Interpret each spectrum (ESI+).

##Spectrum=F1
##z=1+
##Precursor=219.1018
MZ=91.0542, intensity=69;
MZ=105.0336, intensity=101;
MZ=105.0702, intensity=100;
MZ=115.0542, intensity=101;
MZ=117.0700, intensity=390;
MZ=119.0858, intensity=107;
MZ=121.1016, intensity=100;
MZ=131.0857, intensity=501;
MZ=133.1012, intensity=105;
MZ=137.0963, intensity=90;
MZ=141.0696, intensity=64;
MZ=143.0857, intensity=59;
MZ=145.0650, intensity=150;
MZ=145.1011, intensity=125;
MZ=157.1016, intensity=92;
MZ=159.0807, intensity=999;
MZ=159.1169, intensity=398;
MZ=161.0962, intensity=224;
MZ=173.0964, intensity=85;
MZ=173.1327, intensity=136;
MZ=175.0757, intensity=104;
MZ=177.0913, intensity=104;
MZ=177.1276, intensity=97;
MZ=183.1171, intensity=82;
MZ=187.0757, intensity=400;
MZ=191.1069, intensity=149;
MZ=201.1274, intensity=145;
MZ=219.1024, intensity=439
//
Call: The ion is C13H15O3+. RT 8.5 min.
Fragment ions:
  91.0542: C7H7+
  105.0336: C7H5O+
  105.0702: C8H9+
  115.0542: C9H7+
  117.0700: C9H9+
  119.0858: C9H11+
  131.0857: C10H11+
  137.0963: C9H13O+
  141.0696: C11H9+
  143.0857: C11H11+
  145.0650: C10H9O+
  145.1011: C11H13+
  157.1016: C12H13+
  159.0807: C11H11O+
  161.0962: C11H13O+
  173.0964: C12H13O+
  175.0757: C11H11O2+
  177.0913: C11H13O2+
  187.0757: C12H11O2+
  191.1069: C12H15O2+
  219.1024: precursor

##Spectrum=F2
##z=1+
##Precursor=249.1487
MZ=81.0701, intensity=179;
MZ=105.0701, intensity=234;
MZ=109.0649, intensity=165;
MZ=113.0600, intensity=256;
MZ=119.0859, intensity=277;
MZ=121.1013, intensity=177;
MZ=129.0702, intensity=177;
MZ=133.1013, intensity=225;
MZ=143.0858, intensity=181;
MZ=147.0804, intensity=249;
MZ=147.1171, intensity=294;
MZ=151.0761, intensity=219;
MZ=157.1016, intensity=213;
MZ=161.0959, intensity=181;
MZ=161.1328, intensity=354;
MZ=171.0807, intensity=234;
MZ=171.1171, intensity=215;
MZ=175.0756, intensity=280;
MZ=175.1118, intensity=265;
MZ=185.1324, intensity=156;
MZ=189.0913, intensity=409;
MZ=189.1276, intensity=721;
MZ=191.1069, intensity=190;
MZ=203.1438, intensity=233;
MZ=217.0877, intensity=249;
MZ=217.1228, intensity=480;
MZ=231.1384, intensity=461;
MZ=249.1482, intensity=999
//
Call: The ion is C15H21O3+. RT 8.3 min.
Fragment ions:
  81.0701: C6H9+
  105.0701: C8H9+
  109.0649: C7H9O+
  113.0600: C6H9O2+
  119.0859: C9H11+
  129.0702: C10H9+
  143.0858: C11H11+
  147.0804: C10H11O+
  147.1171: C11H15+
  151.0761: C9H11O2+
  157.1016: C12H13+
  161.0959: C11H13O+
  161.1328: C12H17+
  171.0807: C12H11O+
  171.1171: C13H15+
  175.0756: C11H11O2+
  175.1118: C12H15O+
  185.1324: C14H17+
  189.0913: C12H13O2+
  189.1276: C13H17O+
  191.1069: C12H15O2+
  203.1438: C14H19O+
  217.1228: C14H17O2+
  231.1384: C15H19O2+
  249.1482: precursor

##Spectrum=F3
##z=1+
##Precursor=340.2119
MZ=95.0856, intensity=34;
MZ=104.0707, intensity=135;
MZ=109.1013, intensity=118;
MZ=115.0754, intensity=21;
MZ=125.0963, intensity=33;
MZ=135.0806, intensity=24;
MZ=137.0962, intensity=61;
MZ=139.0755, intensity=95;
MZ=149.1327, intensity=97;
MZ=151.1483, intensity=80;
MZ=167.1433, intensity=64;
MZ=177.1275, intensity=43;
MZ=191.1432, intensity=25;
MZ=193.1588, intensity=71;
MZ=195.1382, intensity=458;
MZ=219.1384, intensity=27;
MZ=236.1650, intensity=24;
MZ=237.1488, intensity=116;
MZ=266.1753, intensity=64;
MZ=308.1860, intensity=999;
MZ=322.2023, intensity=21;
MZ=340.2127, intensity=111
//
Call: C18H30NO5+; most likely C18H29NO5 as [M+H]+. No structure assigned. RT 8.3 min.
Fragment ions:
  104.0707: C4H10NO2+
  109.1013: C8H13+
  137.0962: C9H13O+
  139.0755: C8H11O2+
  149.1327: C11H17+
  151.1483: C11H19+
  167.1433: C11H19O+
  177.1275: C12H17O+
  193.1588: C13H21O+
  195.1382: C12H19O2+
  237.1488: C14H21O3+
  266.1753: C15H24NO3+
  308.1860: C17H26NO4+
  340.2127: precursor

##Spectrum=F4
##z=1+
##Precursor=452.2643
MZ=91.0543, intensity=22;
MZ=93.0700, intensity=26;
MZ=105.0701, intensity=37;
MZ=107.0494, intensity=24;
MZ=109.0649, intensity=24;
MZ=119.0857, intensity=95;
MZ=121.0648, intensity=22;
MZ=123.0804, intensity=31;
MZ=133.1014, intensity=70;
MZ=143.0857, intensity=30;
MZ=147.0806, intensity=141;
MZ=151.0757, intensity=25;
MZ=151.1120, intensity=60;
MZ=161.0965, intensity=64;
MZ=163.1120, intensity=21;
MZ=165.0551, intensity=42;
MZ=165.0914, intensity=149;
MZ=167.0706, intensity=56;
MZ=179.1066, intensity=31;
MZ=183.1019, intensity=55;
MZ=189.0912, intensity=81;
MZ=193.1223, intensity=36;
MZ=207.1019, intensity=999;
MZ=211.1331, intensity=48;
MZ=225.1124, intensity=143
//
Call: C24H38NO7+; most likely C24H34O7 as [M+NH4]+. No structure assigned. RT 8.3 min.
Fragment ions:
  119.0857: C9H11+
  147.0806: C10H11O+
  151.1120: C10H15O+
  161.0965: C11H13O+
  165.0551: C9H9O3+
  165.0914: C10H13O2+
  167.0706: C9H11O3+
  183.1019: C10H15O3+
  189.0912: C12H13O2+
  207.1019: C12H15O3+
  211.1331: C12H19O3+
  225.1124: C12H17O4+

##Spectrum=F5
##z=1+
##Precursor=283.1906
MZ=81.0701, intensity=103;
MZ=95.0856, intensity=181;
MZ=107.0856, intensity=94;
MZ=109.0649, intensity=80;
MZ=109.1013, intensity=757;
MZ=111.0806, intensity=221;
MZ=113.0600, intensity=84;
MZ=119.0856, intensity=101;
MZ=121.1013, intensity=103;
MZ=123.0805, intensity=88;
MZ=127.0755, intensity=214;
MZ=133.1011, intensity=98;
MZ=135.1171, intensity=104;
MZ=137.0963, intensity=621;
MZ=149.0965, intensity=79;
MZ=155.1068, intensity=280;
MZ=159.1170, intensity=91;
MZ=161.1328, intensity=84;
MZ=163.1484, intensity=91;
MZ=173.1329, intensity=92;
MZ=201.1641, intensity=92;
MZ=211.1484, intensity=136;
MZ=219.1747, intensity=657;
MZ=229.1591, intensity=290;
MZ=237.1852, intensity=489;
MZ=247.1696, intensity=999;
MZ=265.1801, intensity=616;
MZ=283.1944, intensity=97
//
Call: The ion is C16H27O4+. RT 8.6 min.
Fragment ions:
  81.0701: C6H9+
  95.0856: C7H11+
  107.0856: C8H11+
  109.0649: C7H9O+
  109.1013: C8H13+
  111.0806: C7H11O+
  113.0600: C6H9O2+
  119.0856: C9H11+
  127.0755: C7H11O2+
  135.1171: C10H15+
  137.0963: C9H13O+
  149.0965: C10H13O+
  155.1068: C9H15O2+
  161.1328: C12H17+
  163.1484: C12H19+
  173.1329: C13H17+
  201.1641: C15H21+
  211.1484: C16H19+
  219.1747: C15H23O+
  229.1591: C16H21O+
  237.1852: C15H25O2+
  247.1696: C16H23O2+
  265.1801: C16H25O3+

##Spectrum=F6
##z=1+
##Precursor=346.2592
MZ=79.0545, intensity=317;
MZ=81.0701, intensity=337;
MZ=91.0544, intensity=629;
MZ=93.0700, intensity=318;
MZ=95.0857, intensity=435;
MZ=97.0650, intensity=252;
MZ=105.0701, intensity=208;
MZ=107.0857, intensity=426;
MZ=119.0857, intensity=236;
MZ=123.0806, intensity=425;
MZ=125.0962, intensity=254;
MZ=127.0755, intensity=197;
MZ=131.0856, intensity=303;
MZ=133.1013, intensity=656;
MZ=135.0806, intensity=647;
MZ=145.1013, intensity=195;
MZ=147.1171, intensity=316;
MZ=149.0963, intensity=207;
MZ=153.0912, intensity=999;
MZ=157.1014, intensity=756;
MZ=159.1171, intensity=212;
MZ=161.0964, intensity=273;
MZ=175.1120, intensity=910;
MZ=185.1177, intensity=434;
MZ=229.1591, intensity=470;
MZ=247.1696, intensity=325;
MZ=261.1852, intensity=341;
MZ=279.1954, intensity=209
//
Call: The ion is C18H36NO5+. RT 8.4 min.
Fragment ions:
  79.0545: C6H7+
  81.0701: C6H9+
  91.0544: C7H7+
  93.0700: C7H9+
  95.0857: C7H11+
  97.0650: C6H9O+
  105.0701: C8H9+
  107.0857: C8H11+
  119.0857: C9H11+
  125.0962: C8H13O+
  127.0755: C7H11O2+
  131.0856: C10H11+
  135.0806: C9H11O+
  145.1013: C11H13+
  147.1171: C11H15+
  149.0963: C10H13O+
  153.0912: C9H13O2+
  157.1014: C12H13+
  159.1171: C12H15+
  161.0964: C11H13O+
  175.1120: C12H15O+
  185.1177: C10H17O3+
  229.1591: C16H21O+
  247.1696: C16H23O2+
  261.1852: C17H25O2+
  279.1954: C17H27O3+

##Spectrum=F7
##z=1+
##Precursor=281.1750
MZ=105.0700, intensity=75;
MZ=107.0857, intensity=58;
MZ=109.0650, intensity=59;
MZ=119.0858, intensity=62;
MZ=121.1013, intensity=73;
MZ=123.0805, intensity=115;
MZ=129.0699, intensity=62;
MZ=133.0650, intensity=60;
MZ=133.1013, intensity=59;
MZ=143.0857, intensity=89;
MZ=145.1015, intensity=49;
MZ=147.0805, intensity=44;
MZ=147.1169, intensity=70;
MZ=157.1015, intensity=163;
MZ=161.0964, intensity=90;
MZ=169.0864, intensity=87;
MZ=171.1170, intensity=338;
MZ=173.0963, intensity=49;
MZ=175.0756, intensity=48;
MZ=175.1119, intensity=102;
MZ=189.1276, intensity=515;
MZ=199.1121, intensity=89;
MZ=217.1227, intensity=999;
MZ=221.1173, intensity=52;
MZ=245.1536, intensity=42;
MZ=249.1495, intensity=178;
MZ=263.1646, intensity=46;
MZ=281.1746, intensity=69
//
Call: C16H25O4+; most likely C16H24O4 as [M+H]+. No structure assigned. RT 8.4 min.
Fragment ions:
  105.0700: C8H9+
  107.0857: C8H11+
  109.0650: C7H9O+
  119.0858: C9H11+
  129.0699: C10H9+
  133.0650: C9H9O+
  143.0857: C11H11+
  145.1015: C11H13+
  147.0805: C10H11O+
  147.1169: C11H15+
  161.0964: C11H13O+
  169.0864: C9H13O3+
  171.1170: C13H15+
  175.1119: C12H15O+
  189.1276: C13H17O+
  199.1121: C14H15O+
  217.1227: C14H17O2+
  221.1173: C13H17O3+
  245.1536: C16H21O2+
  249.1495: C15H21O3+
  263.1646: C16H23O3+
  281.1746: precursor

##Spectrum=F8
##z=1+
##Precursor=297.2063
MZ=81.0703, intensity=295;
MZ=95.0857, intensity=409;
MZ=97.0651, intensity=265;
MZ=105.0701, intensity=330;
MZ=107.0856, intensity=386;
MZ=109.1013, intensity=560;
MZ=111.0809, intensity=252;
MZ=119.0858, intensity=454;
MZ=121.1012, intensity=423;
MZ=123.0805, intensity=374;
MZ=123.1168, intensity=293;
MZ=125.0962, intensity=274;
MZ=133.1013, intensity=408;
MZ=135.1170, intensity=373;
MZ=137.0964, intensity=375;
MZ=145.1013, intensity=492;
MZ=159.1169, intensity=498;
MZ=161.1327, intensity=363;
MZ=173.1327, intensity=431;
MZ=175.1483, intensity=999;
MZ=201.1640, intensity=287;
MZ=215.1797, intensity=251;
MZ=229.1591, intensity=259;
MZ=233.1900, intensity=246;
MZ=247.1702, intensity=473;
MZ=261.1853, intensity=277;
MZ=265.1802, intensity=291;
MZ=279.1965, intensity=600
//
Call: The ion is C17H29O4+. RT 8.6 min.
Fragment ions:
  81.0703: C6H9+
  95.0857: C7H11+
  97.0651: C6H9O+
  105.0701: C8H9+
  107.0856: C8H11+
  109.1013: C8H13+
  111.0809: C7H11O+
  119.0858: C9H11+
  123.1168: C9H15+
  125.0962: C8H13O+
  135.1170: C10H15+
  137.0964: C9H13O+
  145.1013: C11H13+
  159.1169: C12H15+
  161.1327: C12H17+
  175.1483: C13H19+
  201.1640: C15H21+
  215.1797: C16H23+
  229.1591: C16H21O+
  233.1900: C16H25O+
  247.1702: C16H23O2+
  261.1853: C17H25O2+
  265.1802: C16H25O3+
  279.1965: C17H27O3+

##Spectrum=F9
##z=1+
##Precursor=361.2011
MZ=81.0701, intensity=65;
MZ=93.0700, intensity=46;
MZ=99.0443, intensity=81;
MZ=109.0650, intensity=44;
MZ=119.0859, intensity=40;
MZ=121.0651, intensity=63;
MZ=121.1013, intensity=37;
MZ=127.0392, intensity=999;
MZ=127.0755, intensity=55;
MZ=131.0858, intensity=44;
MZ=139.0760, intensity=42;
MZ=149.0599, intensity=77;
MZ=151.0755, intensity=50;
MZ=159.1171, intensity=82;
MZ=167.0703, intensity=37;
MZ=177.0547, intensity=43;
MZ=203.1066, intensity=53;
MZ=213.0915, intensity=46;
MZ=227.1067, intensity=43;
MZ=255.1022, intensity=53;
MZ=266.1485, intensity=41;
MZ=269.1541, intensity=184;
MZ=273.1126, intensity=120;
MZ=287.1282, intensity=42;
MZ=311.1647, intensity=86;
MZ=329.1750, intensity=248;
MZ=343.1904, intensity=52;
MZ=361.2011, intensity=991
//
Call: C21H29O5+; most likely C21H28O5 as [M+H]+. No structure assigned. RT 8.4 min.
Fragment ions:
  81.0701: C6H9+
  93.0700: C7H9+
  99.0443: C5H7O2+
  109.0650: C7H9O+
  121.0651: C8H9O+
  127.0392: C6H7O3+
  127.0755: C7H11O2+
  131.0858: C10H11+
  139.0760: C8H11O2+
  149.0599: C9H9O2+
  151.0755: C9H11O2+
  159.1171: C12H15+
  177.0547: C10H9O3+
  203.1066: C13H15O2+
  213.0915: C14H13O2+
  227.1067: C15H15O2+
  269.1541: C18H21O2+
  273.1126: C16H17O4+
  287.1282: C17H19O4+
  311.1647: C20H23O3+
  329.1750: C20H25O4+
  343.1904: C21H27O4+
  361.2011: precursor

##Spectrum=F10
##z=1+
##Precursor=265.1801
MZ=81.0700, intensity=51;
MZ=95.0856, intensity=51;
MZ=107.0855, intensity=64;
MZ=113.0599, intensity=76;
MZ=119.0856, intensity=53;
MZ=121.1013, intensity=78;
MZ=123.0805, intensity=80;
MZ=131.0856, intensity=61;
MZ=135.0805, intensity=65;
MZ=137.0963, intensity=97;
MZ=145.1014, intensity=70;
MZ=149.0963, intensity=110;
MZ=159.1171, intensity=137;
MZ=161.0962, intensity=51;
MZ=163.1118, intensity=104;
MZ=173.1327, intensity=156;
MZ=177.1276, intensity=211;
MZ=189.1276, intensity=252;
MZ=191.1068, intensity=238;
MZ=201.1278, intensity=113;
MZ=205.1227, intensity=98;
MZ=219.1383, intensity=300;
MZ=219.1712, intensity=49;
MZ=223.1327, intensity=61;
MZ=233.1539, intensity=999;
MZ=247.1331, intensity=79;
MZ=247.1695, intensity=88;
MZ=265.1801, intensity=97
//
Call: The ion is C16H25O3+. May be an in-source fragment of F5. RT 8.6 min.
Fragment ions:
  81.0700: C6H9+
  95.0856: C7H11+
  107.0855: C8H11+
  113.0599: C6H9O2+
  119.0856: C9H11+
  131.0856: C10H11+
  135.0805: C9H11O+
  137.0963: C9H13O+
  145.1014: C11H13+
  149.0963: C10H13O+
  159.1171: C12H15+
  161.0962: C11H13O+
  163.1118: C11H15O+
  173.1327: C13H17+
  177.1276: C12H17O+
  189.1276: C13H17O+
  191.1068: C12H15O2+
  201.1278: C14H17O+
  205.1227: C13H17O2+
  219.1383: C14H19O2+
  223.1327: C13H19O3+
  233.1539: C15H21O2+
  247.1695: C16H23O2+
  265.1801: precursor

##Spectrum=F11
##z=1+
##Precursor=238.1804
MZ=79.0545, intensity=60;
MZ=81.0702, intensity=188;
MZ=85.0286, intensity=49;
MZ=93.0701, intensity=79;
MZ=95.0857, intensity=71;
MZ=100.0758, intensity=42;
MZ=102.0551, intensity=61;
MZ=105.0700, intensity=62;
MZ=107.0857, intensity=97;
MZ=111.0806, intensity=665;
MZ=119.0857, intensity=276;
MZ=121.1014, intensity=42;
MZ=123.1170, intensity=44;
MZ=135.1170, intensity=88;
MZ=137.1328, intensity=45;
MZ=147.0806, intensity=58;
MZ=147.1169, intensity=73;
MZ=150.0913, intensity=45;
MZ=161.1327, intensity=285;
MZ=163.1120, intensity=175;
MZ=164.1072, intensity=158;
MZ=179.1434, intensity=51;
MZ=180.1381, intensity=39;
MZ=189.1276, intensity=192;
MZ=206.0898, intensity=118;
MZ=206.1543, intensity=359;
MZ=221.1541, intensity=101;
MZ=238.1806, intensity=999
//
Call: The ion is C14H24NO2+. RT 8.5 min.
Fragment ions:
  79.0545: C6H7+
  81.0702: C6H9+
  85.0286: C4H5O2+
  93.0701: C7H9+
  95.0857: C7H11+
  100.0758: C5H10NO+
  102.0551: C4H8NO2+
  105.0700: C8H9+
  107.0857: C8H11+
  111.0806: C7H11O+
  119.0857: C9H11+
  123.1170: C9H15+
  135.1170: C10H15+
  137.1328: C10H17+
  147.1169: C11H15+
  150.0913: C9H12NO+
  161.1327: C12H17+
  163.1120: C11H15O+
  164.1072: C10H14NO+
  179.1434: C12H19O+
  180.1381: C11H18NO+
  189.1276: C13H17O+
  206.1543: C13H20NO+
  221.1541: C14H21O2+
  238.1806: precursor

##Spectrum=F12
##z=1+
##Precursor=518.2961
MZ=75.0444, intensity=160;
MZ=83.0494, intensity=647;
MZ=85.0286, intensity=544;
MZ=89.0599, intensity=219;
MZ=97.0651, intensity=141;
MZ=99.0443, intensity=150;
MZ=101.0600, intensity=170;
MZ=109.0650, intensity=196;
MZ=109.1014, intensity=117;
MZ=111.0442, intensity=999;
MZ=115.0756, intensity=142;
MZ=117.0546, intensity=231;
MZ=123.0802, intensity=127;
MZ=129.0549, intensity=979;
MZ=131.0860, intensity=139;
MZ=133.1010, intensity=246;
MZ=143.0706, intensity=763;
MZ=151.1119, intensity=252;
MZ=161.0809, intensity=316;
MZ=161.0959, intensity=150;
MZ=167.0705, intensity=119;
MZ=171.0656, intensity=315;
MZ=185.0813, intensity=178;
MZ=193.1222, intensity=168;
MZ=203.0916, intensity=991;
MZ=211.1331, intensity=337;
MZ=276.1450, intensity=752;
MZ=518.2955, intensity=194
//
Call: The ion is C25H44NO10+. RT 8.7 min.
Fragment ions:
  75.0444: C3H7O2+
  83.0494: C5H7O+
  85.0286: C4H5O2+
  89.0599: C4H9O2+
  97.0651: C6H9O+
  99.0443: C5H7O2+
  101.0600: C5H9O2+
  109.0650: C7H9O+
  109.1014: C8H13+
  111.0442: C6H7O2+
  115.0756: C6H11O2+
  117.0546: C5H9O3+
  129.0549: C6H9O3+
  131.0860: C10H11+
  143.0706: C7H11O3+
  151.1119: C10H15O+
  161.0809: C7H13O4+
  161.0959: C11H13O+
  167.0705: C9H11O3+
  171.0656: C8H11O4+
  185.0813: C9H13O4+
  193.1222: C12H17O2+
  203.0916: C9H15O5+
  211.1331: C12H19O3+
  276.1450: C12H22NO6+
  518.2955: precursor

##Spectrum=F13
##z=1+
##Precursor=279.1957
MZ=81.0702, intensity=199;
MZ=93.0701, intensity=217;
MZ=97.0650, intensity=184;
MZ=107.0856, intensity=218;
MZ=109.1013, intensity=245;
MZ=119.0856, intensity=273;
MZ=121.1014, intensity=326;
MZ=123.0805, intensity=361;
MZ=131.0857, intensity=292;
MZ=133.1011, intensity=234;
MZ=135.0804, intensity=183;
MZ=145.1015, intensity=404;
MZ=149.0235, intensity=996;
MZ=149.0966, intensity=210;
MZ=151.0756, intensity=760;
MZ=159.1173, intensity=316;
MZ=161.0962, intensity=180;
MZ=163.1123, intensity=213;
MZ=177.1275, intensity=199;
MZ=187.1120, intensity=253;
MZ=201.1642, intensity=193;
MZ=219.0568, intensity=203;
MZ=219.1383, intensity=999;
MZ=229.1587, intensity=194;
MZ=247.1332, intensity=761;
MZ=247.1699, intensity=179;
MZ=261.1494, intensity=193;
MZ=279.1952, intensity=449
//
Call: The ion is C17H27O3+. RT 8.6 min.
Fragment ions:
  81.0702: C6H9+
  93.0701: C7H9+
  97.0650: C6H9O+
  107.0856: C8H11+
  109.1013: C8H13+
  119.0856: C9H11+
  131.0857: C10H11+
  135.0804: C9H11O+
  145.1015: C11H13+
  149.0966: C10H13O+
  151.0756: C9H11O2+
  159.1173: C12H15+
  161.0962: C11H13O+
  163.1123: C11H15O+
  177.1275: C12H17O+
  201.1642: C15H21+
  219.1383: C14H19O2+
  229.1587: C16H21O+
  247.1699: C16H23O2+
  279.1952: precursor

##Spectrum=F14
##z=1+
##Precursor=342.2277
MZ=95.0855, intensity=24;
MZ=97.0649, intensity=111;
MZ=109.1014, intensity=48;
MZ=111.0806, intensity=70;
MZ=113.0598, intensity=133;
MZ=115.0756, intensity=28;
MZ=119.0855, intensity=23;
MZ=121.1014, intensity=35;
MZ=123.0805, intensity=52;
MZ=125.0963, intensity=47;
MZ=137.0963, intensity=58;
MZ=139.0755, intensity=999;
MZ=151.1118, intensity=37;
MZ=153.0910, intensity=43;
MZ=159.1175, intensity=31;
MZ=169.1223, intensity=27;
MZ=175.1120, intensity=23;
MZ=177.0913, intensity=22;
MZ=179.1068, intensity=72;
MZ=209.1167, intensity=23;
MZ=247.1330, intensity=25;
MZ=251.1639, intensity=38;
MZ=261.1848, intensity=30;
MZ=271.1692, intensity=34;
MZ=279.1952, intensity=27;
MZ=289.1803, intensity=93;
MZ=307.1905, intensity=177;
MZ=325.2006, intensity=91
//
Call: The ion is C18H32NO5+. RT 8.6 min.
Fragment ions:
  97.0649: C6H9O+
  109.1014: C8H13+
  111.0806: C7H11O+
  113.0598: C6H9O2+
  125.0963: C8H13O+
  137.0963: C9H13O+
  139.0755: C8H11O2+
  153.0910: C9H13O2+
  179.1068: C11H15O2+
  289.1803: C18H25O3+
  307.1905: C18H27O4+
  325.2006: C18H29O5+

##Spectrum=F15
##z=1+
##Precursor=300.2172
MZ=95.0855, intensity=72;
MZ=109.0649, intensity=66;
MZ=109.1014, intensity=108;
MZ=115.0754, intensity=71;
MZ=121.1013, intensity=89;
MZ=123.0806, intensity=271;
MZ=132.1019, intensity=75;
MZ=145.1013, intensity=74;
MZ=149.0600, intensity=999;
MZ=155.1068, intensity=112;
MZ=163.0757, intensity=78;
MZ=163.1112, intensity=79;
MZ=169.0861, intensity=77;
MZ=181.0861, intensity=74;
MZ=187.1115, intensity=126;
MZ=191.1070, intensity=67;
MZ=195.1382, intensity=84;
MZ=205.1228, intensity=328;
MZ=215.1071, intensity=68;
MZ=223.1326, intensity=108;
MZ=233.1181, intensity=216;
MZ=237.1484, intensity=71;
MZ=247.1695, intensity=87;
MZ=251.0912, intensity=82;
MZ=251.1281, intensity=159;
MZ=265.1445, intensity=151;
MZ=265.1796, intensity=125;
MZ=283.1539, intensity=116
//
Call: C16H30NO4+; most likely C16H26O4 as [M+NH4]+. No structure assigned. RT 8.4 min.
Fragment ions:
  95.0855: C7H11+
  109.0649: C7H9O+
  109.1014: C8H13+
  115.0754: C6H11O2+
  145.1013: C11H13+
  149.0600: C9H9O2+
  155.1068: C9H15O2+
  163.0757: C10H11O2+
  163.1112: C11H15O+
  169.0861: C9H13O3+
  187.1115: C13H15O+
  195.1382: C12H19O2+
  205.1228: C13H17O2+
  223.1326: C13H19O3+
  237.1484: C14H21O3+
  247.1695: C16H23O2+
  265.1796: C16H25O3+

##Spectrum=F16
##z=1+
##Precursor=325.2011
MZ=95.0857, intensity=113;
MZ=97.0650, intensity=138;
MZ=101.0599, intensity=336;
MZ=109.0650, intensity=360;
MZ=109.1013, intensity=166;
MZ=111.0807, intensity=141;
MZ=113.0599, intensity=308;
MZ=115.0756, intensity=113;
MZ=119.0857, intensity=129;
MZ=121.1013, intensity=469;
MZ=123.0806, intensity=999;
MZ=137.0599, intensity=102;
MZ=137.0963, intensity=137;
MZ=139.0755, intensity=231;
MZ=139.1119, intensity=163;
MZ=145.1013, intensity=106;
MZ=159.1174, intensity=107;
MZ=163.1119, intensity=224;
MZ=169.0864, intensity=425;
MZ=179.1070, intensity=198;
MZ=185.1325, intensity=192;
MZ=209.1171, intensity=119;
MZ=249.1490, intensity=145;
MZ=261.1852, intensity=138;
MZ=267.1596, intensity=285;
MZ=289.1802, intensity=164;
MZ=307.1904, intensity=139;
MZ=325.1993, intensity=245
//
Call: The ion is C18H29O5+. RT 8.3 min.
Fragment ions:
  95.0857: C7H11+
  97.0650: C6H9O+
  101.0599: C5H9O2+
  109.0650: C7H9O+
  109.1013: C8H13+
  111.0807: C7H11O+
  113.0599: C6H9O2+
  115.0756: C6H11O2+
  119.0857: C9H11+
  137.0599: C8H9O2+
  137.0963: C9H13O+
  139.0755: C8H11O2+
  139.1119: C9H15O+
  145.1013: C11H13+
  159.1174: C12H15+
  163.1119: C11H15O+
  169.0864: C9H13O3+
  179.1070: C11H15O2+
  209.1171: C12H17O3+
  249.1490: C15H21O3+
  261.1852: C17H25O2+
  267.1596: C15H23O4+
  289.1802: C18H25O3+
  307.1904: C18H27O4+
  325.1993: precursor

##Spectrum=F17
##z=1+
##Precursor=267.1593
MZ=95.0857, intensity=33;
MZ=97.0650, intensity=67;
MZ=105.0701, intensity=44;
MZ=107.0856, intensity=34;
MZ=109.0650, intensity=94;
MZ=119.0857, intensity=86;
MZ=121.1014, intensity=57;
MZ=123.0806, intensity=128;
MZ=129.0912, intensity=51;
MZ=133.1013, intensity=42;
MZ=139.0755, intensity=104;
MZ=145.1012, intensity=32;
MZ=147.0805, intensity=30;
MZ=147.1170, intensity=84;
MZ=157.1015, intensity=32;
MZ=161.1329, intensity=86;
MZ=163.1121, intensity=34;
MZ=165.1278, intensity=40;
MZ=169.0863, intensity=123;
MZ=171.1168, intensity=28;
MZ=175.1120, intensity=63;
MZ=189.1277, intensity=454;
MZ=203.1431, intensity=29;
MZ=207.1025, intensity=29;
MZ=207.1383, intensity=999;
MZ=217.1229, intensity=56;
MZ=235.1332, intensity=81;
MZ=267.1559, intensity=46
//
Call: The ion is C15H23O4+. RT 8.5 min.
Fragment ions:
  97.0650: C6H9O+
  105.0701: C8H9+
  109.0650: C7H9O+
  119.0857: C9H11+
  129.0912: C7H13O2+
  139.0755: C8H11O2+
  147.1170: C11H15+
  161.1329: C12H17+
  165.1278: C11H17O+
  169.0863: C9H13O3+
  175.1120: C12H15O+
  189.1277: C13H17O+
  207.1383: C13H19O2+
  217.1229: C14H17O2+
  235.1332: C14H19O3+

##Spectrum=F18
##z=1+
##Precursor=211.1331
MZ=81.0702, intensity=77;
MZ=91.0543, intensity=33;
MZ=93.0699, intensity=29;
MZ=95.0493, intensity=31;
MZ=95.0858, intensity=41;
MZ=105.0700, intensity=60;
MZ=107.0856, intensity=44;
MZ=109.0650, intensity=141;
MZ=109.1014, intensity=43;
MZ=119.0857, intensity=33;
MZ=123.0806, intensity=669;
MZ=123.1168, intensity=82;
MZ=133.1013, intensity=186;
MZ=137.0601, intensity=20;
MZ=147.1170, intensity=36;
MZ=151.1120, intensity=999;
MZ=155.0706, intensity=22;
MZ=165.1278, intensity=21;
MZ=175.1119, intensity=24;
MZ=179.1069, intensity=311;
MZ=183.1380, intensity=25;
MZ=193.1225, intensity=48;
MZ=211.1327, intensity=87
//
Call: The ion is C12H19O3+. RT 8.6 min.
Fragment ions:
  81.0702: C6H9+
  95.0858: C7H11+
  105.0700: C8H9+
  107.0856: C8H11+
  109.0650: C7H9O+
  109.1014: C8H13+
  123.1168: C9H15+
  151.1120: C10H15O+
  179.1069: C11H15O2+
  193.1225: C12H17O2+
  211.1327: precursor

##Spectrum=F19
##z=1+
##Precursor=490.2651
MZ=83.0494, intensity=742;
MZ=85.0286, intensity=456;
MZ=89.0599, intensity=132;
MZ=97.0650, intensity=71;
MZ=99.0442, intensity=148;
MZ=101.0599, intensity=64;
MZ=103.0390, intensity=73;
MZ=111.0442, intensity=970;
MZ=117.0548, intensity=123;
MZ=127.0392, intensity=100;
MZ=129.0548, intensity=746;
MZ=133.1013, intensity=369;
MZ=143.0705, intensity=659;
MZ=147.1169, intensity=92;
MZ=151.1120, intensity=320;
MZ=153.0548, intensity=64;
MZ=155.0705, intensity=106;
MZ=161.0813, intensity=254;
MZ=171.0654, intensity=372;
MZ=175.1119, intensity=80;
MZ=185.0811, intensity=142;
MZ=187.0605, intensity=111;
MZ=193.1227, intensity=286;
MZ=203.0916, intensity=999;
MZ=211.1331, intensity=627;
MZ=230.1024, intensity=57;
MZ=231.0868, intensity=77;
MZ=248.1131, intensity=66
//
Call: C23H40NO10+; most likely C23H36O10 as [M+NH4]+. No structure assigned. RT 8.7 min.
Fragment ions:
  83.0494: C5H7O+
  85.0286: C4H5O2+
  89.0599: C4H9O2+
  97.0650: C6H9O+
  99.0442: C5H7O2+
  101.0599: C5H9O2+
  103.0390: C4H7O3+
  111.0442: C6H7O2+
  117.0548: C5H9O3+
  127.0392: C6H7O3+
  129.0548: C6H9O3+
  143.0705: C7H11O3+
  147.1169: C11H15+
  151.1120: C10H15O+
  153.0548: C8H9O3+
  155.0705: C8H11O3+
  161.0813: C7H13O4+
  171.0654: C8H11O4+
  175.1119: C12H15O+
  185.0811: C9H13O4+
  187.0605: C8H11O5+
  193.1227: C12H17O2+
  203.0916: C9H15O5+
  211.1331: C12H19O3+
  230.1024: C10H16NO5+
  231.0868: C10H15O6+
  248.1131: C10H18NO6+

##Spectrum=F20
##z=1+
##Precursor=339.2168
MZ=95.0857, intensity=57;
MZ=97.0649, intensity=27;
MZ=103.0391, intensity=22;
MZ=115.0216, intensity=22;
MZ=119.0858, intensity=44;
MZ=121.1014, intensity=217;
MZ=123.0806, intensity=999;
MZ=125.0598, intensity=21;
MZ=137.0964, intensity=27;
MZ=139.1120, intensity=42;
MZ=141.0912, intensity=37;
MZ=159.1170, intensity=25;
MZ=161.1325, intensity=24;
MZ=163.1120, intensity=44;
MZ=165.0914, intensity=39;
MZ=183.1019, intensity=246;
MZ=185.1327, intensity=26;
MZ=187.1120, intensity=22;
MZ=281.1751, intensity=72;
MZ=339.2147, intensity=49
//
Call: The ion is C19H31O5+. RT 8.3 min.
Fragment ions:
  95.0857: C7H11+
  119.0858: C9H11+
  139.1120: C9H15O+
  163.1120: C11H15O+
  183.1019: C10H15O3+
  281.1751: C16H25O4+
  339.2147: precursor

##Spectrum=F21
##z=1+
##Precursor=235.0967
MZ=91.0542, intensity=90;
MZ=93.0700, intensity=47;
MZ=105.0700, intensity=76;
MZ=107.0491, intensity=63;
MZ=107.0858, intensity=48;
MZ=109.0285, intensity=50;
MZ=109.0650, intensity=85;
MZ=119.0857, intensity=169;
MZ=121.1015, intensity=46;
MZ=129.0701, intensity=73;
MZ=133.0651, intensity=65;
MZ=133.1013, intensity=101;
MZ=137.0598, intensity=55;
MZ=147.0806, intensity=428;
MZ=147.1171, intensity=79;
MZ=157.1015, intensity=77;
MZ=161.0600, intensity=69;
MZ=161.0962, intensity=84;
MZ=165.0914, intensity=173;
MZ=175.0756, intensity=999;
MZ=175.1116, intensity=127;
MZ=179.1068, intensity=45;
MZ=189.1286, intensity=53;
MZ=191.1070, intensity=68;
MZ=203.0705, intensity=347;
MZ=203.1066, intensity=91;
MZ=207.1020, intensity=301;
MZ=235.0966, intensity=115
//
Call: The ion is C13H15O4+. RT 8.5 min.
Fragment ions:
  91.0542: C7H7+
  93.0700: C7H9+
  105.0700: C8H9+
  107.0491: C7H7O+
  107.0858: C8H11+
  109.0285: C6H5O2+
  109.0650: C7H9O+
  119.0857: C9H11+
  129.0701: C10H9+
  133.0651: C9H9O+
  137.0598: C8H9O2+
  147.0806: C10H11O+
  147.1171: C11H15+
  157.1015: C12H13+
  161.0600: C10H9O2+
  161.0962: C11H13O+
  165.0914: C10H13O2+
  175.0756: C11H11O2+
  179.1068: C11H15O2+
  191.1070: C12H15O2+
  203.0705: C12H11O3+
  207.1020: C12H15O3+
  235.0966: precursor

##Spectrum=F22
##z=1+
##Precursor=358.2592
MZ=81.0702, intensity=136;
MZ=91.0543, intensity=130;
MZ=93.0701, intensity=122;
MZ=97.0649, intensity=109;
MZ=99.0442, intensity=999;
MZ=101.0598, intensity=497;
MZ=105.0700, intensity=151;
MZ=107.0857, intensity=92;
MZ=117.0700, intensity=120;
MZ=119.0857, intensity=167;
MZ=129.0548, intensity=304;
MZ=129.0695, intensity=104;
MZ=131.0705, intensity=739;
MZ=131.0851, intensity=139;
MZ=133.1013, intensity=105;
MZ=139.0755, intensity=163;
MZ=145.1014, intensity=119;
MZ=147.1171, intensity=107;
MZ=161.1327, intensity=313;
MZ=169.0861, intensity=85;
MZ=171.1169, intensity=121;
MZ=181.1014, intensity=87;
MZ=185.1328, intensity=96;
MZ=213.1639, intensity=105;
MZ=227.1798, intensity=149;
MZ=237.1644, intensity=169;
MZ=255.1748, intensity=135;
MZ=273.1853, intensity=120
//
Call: C19H36NO5+; most likely C19H32O5 as [M+NH4]+. No structure assigned. RT 8.4 min.
Fragment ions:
  81.0702: C6H9+
  91.0543: C7H7+
  93.0701: C7H9+
  97.0649: C6H9O+
  99.0442: C5H7O2+
  101.0598: C5H9O2+
  105.0700: C8H9+
  107.0857: C8H11+
  117.0700: C9H9+
  119.0857: C9H11+
  129.0548: C6H9O3+
  129.0695: C10H9+
  131.0705: C6H11O3+
  131.0851: C10H11+
  139.0755: C8H11O2+
  145.1014: C11H13+
  147.1171: C11H15+
  161.1327: C12H17+
  169.0861: C9H13O3+
  171.1169: C13H15+
  181.1014: C14H13+
  185.1328: C14H17+
  213.1639: C16H21+
  227.1798: C17H23+
  255.1748: C18H23O+
  273.1853: C18H25O2+

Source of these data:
Species: Pseudo-nitzschia cuspidata
Acquired on: Q Exactive
This injection: treatment: jasmonic acid; method: Q Exactive
Study: 220420 PcuspJA EnvMetabOrbi
Tags: Ocean
Accession: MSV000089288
